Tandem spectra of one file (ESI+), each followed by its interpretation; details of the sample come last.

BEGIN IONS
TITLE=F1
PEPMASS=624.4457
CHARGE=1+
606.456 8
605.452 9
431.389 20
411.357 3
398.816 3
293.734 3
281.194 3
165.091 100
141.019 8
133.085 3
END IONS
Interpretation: Likely formula C35H58O8 ([M+NH4]+, ion C35H62NO8+). Confidence 0.96. Observed at 9.8 min.
Peaks: 141.019 C6H5O4+; 165.091 C10H13O2+; 431.389 C29H51O2+ (loss of C6H11NO6)
Candidates for C35H58O8 [M+NH4]+, with the chance of each: 21% Cc1c(C)c2c(c(C)c1OC1OC(C(=O)O)C(O)C(O)C1O)CCC(C)(CCCC(C)CCCC(C)CCCC(C)C)O2 (in silico); 79% something else

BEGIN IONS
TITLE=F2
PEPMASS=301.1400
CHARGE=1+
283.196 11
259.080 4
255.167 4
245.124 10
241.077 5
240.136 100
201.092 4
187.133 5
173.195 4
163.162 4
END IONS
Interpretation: Likely formula C16H22O4 ([M+Na]+, ion C16H22NaO4+). Another ion of the same compound would help confirm this. Confidence 0.93. Observed at 11.1 min.
Peaks: 187.133 C10H19O3+ (loss of C6H3NaO); 240.136 C13H20O4+•

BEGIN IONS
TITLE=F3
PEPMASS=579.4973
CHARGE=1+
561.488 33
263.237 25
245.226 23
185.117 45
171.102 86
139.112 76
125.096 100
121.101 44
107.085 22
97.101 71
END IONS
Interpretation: Precursor ion composition C36H67O5+; no structure assigned. Observed at 9.4 min.
Peaks: 97.101 C7H13+; 107.085 C8H11+; 121.101 C9H13+; 125.096 C8H13O+; 139.112 C9H15O+; 171.102 C9H15O3+; 185.117 C10H17O3+; 245.226 C18H29+; 263.237 C18H31O+; 561.488 C36H65O4+ (loss of H2O)

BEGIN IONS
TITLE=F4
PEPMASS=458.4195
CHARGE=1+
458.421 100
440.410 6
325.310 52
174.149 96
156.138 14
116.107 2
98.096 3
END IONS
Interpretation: The ion is C27H56NO4+. Confidence 0.99. Observed at 14.6 min.
Peaks: 156.138 C9H18NO+; 174.149 C9H20NO2+; 325.310 C21H41O2+ (loss of C6H15NO2); 440.410 C27H54NO3+ (loss of H2O); 458.421 C27H56NO4+ (precursor)

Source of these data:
Organism or sample type: Homo sapiens
Mass spectrometer: LTQ Velos ETD
Sample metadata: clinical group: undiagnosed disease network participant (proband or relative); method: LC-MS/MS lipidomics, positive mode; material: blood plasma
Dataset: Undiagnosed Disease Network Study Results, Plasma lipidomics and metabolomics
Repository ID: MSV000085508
